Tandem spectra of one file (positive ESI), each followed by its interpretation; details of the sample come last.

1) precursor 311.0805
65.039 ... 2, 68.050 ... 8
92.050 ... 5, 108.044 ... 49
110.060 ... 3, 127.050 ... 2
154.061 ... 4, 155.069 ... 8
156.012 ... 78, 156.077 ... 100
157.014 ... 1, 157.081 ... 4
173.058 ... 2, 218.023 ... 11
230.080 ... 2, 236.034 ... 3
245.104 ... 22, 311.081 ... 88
Sulfadimethoxine, C12H14N4O4S, [M+H]+, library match (level 2). SMILES COc1cc(NS(=O)(=O)c2ccc(N)cc2)nc(OC)n1 The spectrum does not separate it from Sulfadoxine (COc1ncnc(NS(=O)(=O)c2ccc(N)cc2)c1OC). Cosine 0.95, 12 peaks. RT 3.6 min.

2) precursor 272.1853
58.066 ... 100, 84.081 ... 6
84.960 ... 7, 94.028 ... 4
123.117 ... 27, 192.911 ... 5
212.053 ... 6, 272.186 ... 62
Likely formula C14H25NO4 ([M+H]+, ion C14H26NO4+). Likely class: Fatty Acyls. RT 2.2 min.
Possible structures for C14H25NO4 [M+H]+ (probability): COC(=O)CCC(=O)OC1CC(C)(C)NC(C)(C)C1, p=25%; CC1(C)CC(OC(=O)CCCC(=O)O)CC(C)(C)N1, p=23%; CC(CC(=O)OC1CC(C)(C)NC(C)(C)C1)C(=O)O, p=4%; none of these, p=48%

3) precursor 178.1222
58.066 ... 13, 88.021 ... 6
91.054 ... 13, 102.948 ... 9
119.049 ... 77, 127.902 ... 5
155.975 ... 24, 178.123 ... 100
Ion formula C11H16NO+; adduct and structure open. RT 2.4 min.
Possible structures for C11H16NO [M]+ (probability): trimethyl(phenacyl)azanium, C[N+](C)(C)CC(=O)c1ccccc1, p=23%; (3-formylphenyl)methyl-trimethylazanium, C[N+](C)(C)Cc1cccc(C=O)c1, p=18%; (2-formylphenyl)methyl-trimethylazanium, C[N+](C)(C)Cc1ccccc1C=O, p=17%; (4-formylphenyl)methyl-trimethylazanium, C[N+](C)(C)Cc1ccc(C=O)cc1, p=4%; none of these, p=38%

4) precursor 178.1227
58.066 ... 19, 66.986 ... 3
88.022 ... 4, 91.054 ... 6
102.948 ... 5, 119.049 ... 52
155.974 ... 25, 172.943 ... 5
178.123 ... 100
Ion formula C11H16NO+; adduct and structure open. RT 1.9 min.
Possible structures for C11H16NO [M]+ (probability): trimethyl(phenacyl)azanium, C[N+](C)(C)CC(=O)c1ccccc1, p=23%; (3-formylphenyl)methyl-trimethylazanium, C[N+](C)(C)Cc1cccc(C=O)c1, p=18%; (2-formylphenyl)methyl-trimethylazanium, C[N+](C)(C)Cc1ccccc1C=O, p=17%; (4-formylphenyl)methyl-trimethylazanium, C[N+](C)(C)Cc1ccc(C=O)cc1, p=4%; none of these, p=38%

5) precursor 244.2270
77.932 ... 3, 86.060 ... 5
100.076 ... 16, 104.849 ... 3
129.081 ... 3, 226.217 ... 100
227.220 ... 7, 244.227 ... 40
Likely formula C14H29NO2 ([M+H]+, ion C14H30NO2+). RT 4.4 min.

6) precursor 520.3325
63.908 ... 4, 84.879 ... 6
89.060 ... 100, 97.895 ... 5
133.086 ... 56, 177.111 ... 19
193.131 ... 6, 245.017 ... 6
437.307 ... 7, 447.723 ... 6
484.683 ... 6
undecaethylene glycol, OCCOCCOCCOCCOCCOCCOCCOCCOCCOCCOCCO; C22H46O12, [M+NH4]+. No standard was run. Likely class: Organooxygen compounds. RT 2.9 min.
Possible structures for C22H46O12 [M+NH4]+ (probability): undecaethylene glycol, OCCOCCOCCOCCOCCOCCOCCOCCOCCOCCOCCO, p=93%; none of these, p=7%

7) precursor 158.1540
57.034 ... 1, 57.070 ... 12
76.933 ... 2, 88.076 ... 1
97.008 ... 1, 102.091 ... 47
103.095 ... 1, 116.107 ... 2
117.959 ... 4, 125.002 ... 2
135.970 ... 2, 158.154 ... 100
Likely formula C9H19NO ([M+H]+, ion C9H20NO+). RT 4.6 min.

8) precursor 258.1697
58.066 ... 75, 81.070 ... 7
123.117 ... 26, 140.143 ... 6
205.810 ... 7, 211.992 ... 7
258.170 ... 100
Likely formula C13H23NO4 ([M+H]+, ion C13H24NO4+). RT 0.8 min.
Possible structures for C13H23NO4 [M+H]+ (probability): 4-oxo-4-(2,2,6,6-tetramethylpiperidin-4-yl)oxybutanoic acid, CC1(C)CC(OC(=O)CCC(=O)O)CC(C)(C)N1, p=39%; COC(=O)CC(=O)OC1CC(C)(C)NC(C)(C)C1, p=7%; none of these, p=54%

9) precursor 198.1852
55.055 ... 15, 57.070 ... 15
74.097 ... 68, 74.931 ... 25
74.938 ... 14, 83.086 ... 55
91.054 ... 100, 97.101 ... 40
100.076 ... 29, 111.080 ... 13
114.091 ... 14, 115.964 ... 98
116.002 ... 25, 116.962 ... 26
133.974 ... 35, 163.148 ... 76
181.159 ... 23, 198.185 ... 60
Ion formula C12H24NO+; adduct and structure open. RT 4.3 min.

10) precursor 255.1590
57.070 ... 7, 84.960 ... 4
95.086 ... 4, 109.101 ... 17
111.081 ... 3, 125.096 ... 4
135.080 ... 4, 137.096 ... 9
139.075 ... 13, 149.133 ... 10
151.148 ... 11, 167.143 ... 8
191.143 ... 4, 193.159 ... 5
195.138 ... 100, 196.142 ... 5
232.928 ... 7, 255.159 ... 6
Likely formula C14H22O4 ([M+H]+, ion C14H23O4+). RT 4.8 min.

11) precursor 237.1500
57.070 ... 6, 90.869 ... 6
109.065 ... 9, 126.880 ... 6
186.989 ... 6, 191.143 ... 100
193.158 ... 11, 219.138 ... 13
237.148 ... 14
Likely formula C14H20O3 ([M+H]+, ion C14H21O3+). RT 4.8 min.

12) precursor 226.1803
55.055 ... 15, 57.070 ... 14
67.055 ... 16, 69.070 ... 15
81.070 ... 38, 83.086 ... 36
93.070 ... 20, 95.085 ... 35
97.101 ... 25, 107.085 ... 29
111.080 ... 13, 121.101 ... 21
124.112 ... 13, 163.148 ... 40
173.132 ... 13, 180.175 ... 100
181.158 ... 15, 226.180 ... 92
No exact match. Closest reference: FA 13:1;O2 ([M+H-H2O]+ 227.1642), shifted by -0.9840 (+HN -O). Ion formula C13H24NO2+. Suggests O replaced by NH (such as acid to amide). The link is tentative. RT 4.3 min.

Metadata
Source given for the study: C57BL/6N
Acquired on: Q Exactive
Study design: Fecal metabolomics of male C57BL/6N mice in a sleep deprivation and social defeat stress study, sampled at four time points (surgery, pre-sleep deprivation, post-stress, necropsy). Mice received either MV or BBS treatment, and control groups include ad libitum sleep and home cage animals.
Sample metadata: extract: methanol-water (1:1); material: drinking water; time: post stress; method: C18 reverse phase, positive mode, Q Exactive; latitude and longitude as deposited: 42.06 N, 87.67 W
Study: ONR Primary - Stool
Accession: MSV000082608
